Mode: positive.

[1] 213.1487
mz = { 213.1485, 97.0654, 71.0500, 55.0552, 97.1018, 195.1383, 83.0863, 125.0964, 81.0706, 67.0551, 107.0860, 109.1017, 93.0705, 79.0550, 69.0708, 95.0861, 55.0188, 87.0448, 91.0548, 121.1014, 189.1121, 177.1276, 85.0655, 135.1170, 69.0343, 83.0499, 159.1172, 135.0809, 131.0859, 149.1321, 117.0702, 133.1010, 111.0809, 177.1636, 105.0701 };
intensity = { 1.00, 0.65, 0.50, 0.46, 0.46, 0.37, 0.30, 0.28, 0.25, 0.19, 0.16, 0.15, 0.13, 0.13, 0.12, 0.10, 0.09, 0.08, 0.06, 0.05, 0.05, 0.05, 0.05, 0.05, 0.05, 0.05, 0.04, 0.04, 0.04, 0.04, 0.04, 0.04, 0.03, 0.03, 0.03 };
label = ["precursor", "C6H9O+", "C4H7O+", "C4H7+", "C7H13+", "C12H19O2+", "C6H11+", "C8H13O+", "C6H9+", "C5H7+", "C8H11+", "C8H13+", "C7H9+", "C6H7+", "C5H9+", "C7H11+", "C3H3O+", "C4H7O2+", "C7H7+", "C9H13+", "", "C12H17O+", "C5H9O+", "C10H15+", "C4H5O+", "C5H7O+", "C12H15+", "C9H11O+", "C10H11+", "C11H17+", "C9H9+", "C10H13+", "C7H11O+", "", "C8H9+"]
Annotation: Composition C12H21O3+; not identified further. Energy setting: 27.5.

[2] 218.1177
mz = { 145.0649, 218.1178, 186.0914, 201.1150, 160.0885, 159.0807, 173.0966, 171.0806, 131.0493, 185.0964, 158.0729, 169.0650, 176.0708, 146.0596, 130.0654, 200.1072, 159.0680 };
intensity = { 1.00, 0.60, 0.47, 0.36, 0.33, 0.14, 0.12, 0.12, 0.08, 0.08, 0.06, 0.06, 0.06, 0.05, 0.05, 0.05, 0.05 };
label = ["C10H9O+", "precursor", "C12H12NO+", "C13H15NO+•", "C11H12O+•", "C11H11O+", "C12H13O+", "C12H11O+", "C9H7O+", "", "", "C12H9O+", "C10H10NO2+", "C9H8NO+", "C9H8N+", "C13H14NO+", ""]
Annotation: Ion C13H16NO2+, likely [M+H]+ of C13H15NO2; structure open. Energy setting: 27.5.

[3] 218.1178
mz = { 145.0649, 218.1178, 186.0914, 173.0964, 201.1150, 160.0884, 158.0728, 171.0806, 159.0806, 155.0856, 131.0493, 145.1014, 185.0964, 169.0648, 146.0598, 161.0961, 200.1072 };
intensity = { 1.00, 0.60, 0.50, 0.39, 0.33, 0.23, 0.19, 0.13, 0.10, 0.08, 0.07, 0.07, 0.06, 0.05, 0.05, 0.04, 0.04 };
label = ["C10H9O+", "precursor", "C12H12NO+", "C12H13O+", "C13H15NO+•", "C11H12O+•", "C11H10O+•", "C12H11O+", "C11H11O+", "C12H11+", "C9H7O+", "C11H13+", "", "C12H9O+", "C9H8NO+", "C11H13O+", "C13H14NO+"]
Annotation: Ion C13H16NO2+, likely [M+H]+ of C13H15NO2; structure open. Energy setting: 27.5.

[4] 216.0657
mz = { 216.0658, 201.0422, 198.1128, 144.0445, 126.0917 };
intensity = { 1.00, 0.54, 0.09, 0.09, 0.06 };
label = ["precursor", "C11H7NO3+•", "", "C9H6NO+", ""]
Annotation: Ion C12H10NO3+, likely [M+H]+ of C12H9NO3; structure open. Class: Quinolines and derivatives. Energy setting: 27.5.
Ranked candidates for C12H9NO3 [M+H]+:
- 4-methoxy-9H-furo[2,3-b]quinolin-7-one, COc1c2ccc(=O)cc-2[nH]c2occc12, p=0.17
- Robustine, COc1c2ccoc2nc2c(O)cccc12, p=0.07
- COc1c(O)ccc2cc3ccoc3nc12, p=0.05
- 8-methoxy-9H-furo[2,3-b]quinolin-4-one, COc1cccc2c(O)c3ccoc3nc12, p=0.03
- other, p=0.68

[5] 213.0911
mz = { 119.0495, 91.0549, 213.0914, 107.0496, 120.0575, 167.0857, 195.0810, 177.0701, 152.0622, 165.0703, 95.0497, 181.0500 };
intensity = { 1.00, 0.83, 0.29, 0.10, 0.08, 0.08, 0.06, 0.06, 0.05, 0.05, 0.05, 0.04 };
label = ["C8H7O+", "C7H7+", "precursor", "C7H7O+", "", "C13H11+", "C14H11O+", "C14H9+", "", "C13H9+", "C6H7O+", ""]
Annotation: Composition C14H13O2+; not identified further. Class: Stilbenes. Energy setting: 27.5.

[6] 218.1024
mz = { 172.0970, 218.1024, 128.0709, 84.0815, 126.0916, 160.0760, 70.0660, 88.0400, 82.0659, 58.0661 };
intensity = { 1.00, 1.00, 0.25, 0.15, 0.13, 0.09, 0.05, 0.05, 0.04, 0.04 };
label = ["C8H14NO3+", "precursor", "C6H10NO2+", "C5H10N+", "C7H12NO+", "", "C4H8N+", "C3H6NO2+", "C5H8N+", "C3H8N+"]
Annotation: Ion C9H16NO5+, likely [M+H]+ of C9H15NO5; structure open. Energy setting: 27.5.
Ranked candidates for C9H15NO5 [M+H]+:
- O=C(O)C(O)CCN1CCCC1C(=O)O (in silico), p=0.09
- CC(O)(CN1CCCC1C(=O)O)C(=O)O (in silico), p=0.08
- other, p=0.83

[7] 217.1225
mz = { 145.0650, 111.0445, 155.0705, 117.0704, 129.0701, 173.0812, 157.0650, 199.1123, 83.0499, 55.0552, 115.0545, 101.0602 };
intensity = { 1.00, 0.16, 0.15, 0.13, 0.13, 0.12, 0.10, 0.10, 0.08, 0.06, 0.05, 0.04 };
label = ["C10H9O+", "C6H7O2+", "", "C9H9+", "C10H9+", "", "C11H9O+", "C14H15O+", "C5H7O+", "C4H7+", "C9H7+", "C5H9O2+"]
Annotation: Composition C14H17O2+; not identified further. Energy setting: 27.5.

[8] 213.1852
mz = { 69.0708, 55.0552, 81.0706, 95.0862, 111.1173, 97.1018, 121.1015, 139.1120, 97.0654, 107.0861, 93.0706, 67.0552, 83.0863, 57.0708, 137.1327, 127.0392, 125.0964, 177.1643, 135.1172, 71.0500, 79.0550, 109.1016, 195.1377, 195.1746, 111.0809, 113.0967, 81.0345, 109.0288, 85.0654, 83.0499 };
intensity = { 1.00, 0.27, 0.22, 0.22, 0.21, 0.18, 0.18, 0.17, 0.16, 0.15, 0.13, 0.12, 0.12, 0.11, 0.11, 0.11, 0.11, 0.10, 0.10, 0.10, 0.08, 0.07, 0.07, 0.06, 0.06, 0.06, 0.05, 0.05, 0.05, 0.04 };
label = ["C5H9+", "C4H7+", "C6H9+", "C7H11+", "C8H15+", "C7H13+", "", "C9H15O+", "C6H9O+", "C8H11+", "C7H9+", "C5H7+", "C6H11+", "C4H9+", "C10H17+", "", "C8H13O+", "C13H21+", "C10H15+", "C4H7O+", "C6H7+", "C8H13+", "", "C13H23O+", "C7H11O+", "C7H13O+", "C5H5O+", "", "C5H9O+", "C5H7O+"]
Annotation: Composition C13H25O2+; not identified further. Energy setting: 27.5.
Ranked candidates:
- 13-Hydroxytridecanoic acid, O=C(O)CCCCCCCCCCCCO as [M+H-H2O]+, p=0.04
- delta-Tridecalactone, CCCCCCCCC1CCCC(=O)O1 as [M+H]+, p=0.04
- 8-hydroxytridecanoic acid, CCCCCC(O)CCCCCCC(=O)O as [M+H-H2O]+, p=0.03
- other, p=0.89

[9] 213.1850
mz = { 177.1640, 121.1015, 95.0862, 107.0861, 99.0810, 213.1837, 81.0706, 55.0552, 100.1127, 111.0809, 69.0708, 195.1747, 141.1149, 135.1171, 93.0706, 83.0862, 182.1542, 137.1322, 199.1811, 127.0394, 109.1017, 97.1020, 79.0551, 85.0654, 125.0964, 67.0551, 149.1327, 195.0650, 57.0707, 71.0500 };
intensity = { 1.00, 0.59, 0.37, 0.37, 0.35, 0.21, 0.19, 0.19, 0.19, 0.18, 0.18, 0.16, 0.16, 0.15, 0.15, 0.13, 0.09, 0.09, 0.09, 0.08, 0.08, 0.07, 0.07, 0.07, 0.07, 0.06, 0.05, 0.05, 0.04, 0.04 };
label = ["C13H21+", "", "C7H11+", "C8H11+", "C6H11O+", "precursor", "C6H9+", "C4H7+", "", "C7H11O+", "C5H9+", "C13H23O+", "", "C10H15+", "C7H9+", "C6H11+", "", "C10H17+", "", "", "C8H13+", "C7H13+", "C6H7+", "C5H9O+", "C8H13O+", "C5H7+", "C11H17+", "", "C4H9+", "C4H7O+"]
Annotation: Composition C13H25O2+; not identified further. Energy setting: 27.5.

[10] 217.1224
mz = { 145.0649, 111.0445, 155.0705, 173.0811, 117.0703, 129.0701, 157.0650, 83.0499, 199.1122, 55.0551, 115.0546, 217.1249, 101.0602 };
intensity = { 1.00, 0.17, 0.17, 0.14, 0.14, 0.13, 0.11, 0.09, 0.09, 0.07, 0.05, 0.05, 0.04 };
label = ["C10H9O+", "C6H7O2+", "", "", "C9H9+", "C10H9+", "C11H9O+", "C5H7O+", "C14H15O+", "C4H7+", "C9H7+", "precursor", "C5H9O2+"]
Annotation: Composition C14H17O2+; not identified further. Energy setting: 27.5.

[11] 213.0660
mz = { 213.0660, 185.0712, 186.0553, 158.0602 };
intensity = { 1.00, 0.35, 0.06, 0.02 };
label = ["precursor", "C11H9N2O+", "C11H8NO2+", "C10H8NO+"]
Annotation: Level 2: 2-Amino-3H-phenoxazin-3-one | C12H8N2O2 | [M+H]+ | c12ccccc1nc1cc(N)c(=O)cc-1o2. Energy setting: 27.5.

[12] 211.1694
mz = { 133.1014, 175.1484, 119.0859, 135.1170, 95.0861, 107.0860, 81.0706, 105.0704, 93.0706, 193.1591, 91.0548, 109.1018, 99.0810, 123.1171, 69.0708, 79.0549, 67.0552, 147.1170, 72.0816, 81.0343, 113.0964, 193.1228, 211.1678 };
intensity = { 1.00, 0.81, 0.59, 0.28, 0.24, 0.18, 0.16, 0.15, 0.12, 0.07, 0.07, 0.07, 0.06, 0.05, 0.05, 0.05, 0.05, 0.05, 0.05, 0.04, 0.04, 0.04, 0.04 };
label = ["C10H13+", "C13H19+", "", "C10H15+", "C7H11+", "C8H11+", "C6H9+", "C8H9+", "C7H9+", "C13H21O+", "C7H7+", "C8H13+", "C6H11O+", "C9H15+", "C5H9+", "C6H7+", "C5H7+", "C11H15+", "", "C5H5O+", "C7H13O+", "", "precursor"]
Annotation: Ion C13H23O2+, likely [M+H]+ of C13H22O2; structure open. Energy setting: 27.5.

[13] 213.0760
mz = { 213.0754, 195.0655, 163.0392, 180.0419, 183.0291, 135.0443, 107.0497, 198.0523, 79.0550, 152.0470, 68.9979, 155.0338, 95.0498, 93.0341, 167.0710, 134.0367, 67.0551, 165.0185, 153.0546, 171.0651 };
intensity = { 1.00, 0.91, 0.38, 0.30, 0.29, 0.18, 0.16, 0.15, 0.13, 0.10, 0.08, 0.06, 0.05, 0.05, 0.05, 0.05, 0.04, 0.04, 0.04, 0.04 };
label = ["precursor", "C10H11O4+", "C9H7O3+", "C9H8O4+•", "C8H7O5+", "C8H7O2+", "C7H7O+", "C9H10O5+•", "C6H7+", "C8H8O3+•", "C3HO2+", "C7H7O4+", "C6H7O+", "C6H5O+", "C9H11O3+", "", "C5H7+", "C8H5O4+", "C8H9O3+", "C8H11O4+"]
Annotation: Ion C10H13O5+, likely [M+H]+ of C10H12O5; structure open. Energy setting: 27.5.

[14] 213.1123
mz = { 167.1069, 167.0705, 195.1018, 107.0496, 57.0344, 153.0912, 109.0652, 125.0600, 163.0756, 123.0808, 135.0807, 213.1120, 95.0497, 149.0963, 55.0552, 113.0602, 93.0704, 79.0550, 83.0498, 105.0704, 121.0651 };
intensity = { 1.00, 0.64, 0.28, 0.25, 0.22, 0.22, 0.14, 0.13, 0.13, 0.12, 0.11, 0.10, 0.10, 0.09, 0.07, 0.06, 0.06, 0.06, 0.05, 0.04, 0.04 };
label = ["C10H15O2+", "C9H11O3+", "C11H15O3+", "C7H7O+", "C3H5O+", "C9H13O2+", "C7H9O+", "C7H9O2+", "C10H11O2+", "C8H11O+", "C9H11O+", "precursor", "C6H7O+", "C10H13O+", "C4H7+", "C6H9O2+", "C7H9+", "C6H7+", "C5H7O+", "C8H9+", "C8H9O+"]
Annotation: Ion C11H17O4+, likely [M+H]+ of C11H16O4; structure open. Energy setting: 27.5.

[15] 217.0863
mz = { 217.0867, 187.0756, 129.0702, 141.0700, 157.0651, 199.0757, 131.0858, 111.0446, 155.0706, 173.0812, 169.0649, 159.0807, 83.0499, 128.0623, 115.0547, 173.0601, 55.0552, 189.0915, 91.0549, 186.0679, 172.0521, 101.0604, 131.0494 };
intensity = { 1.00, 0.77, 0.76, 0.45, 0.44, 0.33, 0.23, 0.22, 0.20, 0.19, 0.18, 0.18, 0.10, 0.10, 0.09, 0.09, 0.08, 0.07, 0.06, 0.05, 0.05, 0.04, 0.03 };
label = ["precursor", "C12H11O2+", "C10H9+", "C11H9+", "C11H9O+", "C13H11O2+", "C10H11+", "C6H7O2+", "", "", "C12H9O+", "C11H11O+", "C5H7O+", "C10H8+•", "C9H7+", "C11H9O2+", "C4H7+", "C12H13O2+", "C7H7+", "", "", "C5H9O2+", "C9H7O+"]
Annotation: Composition C13H13O3+; not identified further. Energy setting: 27.5.

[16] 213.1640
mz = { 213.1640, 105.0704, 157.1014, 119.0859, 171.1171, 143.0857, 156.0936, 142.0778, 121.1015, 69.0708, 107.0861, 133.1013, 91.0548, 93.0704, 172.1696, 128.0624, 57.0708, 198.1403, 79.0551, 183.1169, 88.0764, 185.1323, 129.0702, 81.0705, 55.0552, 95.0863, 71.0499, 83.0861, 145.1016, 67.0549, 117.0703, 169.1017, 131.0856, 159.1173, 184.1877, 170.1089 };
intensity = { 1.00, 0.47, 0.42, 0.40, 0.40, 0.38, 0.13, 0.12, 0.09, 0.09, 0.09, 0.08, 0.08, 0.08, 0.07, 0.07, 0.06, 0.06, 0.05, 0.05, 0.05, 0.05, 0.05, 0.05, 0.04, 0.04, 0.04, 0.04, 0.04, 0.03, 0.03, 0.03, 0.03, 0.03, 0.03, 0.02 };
label = ["precursor", "C8H9+", "C12H13+", "C9H11+", "C13H15+", "C11H11+", "C12H12+•", "C11H10+•", "C9H13+", "C5H9+", "C8H11+", "C10H13+", "C7H7+", "C7H9+", "", "C10H8+•", "C4H9+", "C15H18+•", "C6H7+", "C14H15+", "", "C14H17+", "C10H9+", "C6H9+", "C4H7+", "C7H11+", "", "C6H11+", "C11H13+", "C5H7+", "C9H9+", "C13H13+", "C10H11+", "C12H15+", "", ""]
Annotation: Composition C16H21+; not identified further. Energy setting: 27.5.

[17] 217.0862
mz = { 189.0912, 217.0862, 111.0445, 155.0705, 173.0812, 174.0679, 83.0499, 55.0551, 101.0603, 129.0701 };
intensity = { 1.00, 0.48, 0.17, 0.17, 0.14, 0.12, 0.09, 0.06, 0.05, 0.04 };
label = ["C12H13O2+", "precursor", "C6H7O2+", "", "", "C11H10O2+•", "C5H7O+", "C4H7+", "C5H9O2+", "C10H9+"]
Annotation: Composition C13H13O3+; not identified further. Energy setting: 27.5.

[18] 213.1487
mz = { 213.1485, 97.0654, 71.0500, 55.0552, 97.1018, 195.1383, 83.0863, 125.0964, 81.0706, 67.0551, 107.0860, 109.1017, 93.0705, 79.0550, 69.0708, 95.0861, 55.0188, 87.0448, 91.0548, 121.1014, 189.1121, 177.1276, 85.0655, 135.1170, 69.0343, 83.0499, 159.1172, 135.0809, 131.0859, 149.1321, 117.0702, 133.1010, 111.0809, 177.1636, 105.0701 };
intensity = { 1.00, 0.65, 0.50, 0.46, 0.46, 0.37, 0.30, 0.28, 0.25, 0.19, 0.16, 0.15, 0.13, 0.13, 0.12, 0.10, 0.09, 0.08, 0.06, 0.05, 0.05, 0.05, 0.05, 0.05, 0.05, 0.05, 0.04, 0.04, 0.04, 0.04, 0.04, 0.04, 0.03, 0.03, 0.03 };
label = ["precursor", "C6H9O+", "C4H7O+", "C4H7+", "C7H13+", "C12H19O2+", "C6H11+", "C8H13O+", "C6H9+", "C5H7+", "C8H11+", "C8H13+", "C7H9+", "C6H7+", "C5H9+", "C7H11+", "C3H3O+", "C4H7O2+", "C7H7+", "C9H13+", "", "C12H17O+", "C5H9O+", "C10H15+", "C4H5O+", "C5H7O+", "C12H15+", "C9H11O+", "C10H11+", "C11H17+", "C9H9+", "C10H13+", "C7H11O+", "", "C8H9+"]
Annotation: Composition C12H21O3+; not identified further. Energy setting: 27.5.

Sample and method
Source given for the study: Zanthoxylum armatum
Mass spectrometer: Q Exactive
Dataset: Reference metabolome of Zanthoxylum armatum, several tissues, redundant spectra removed
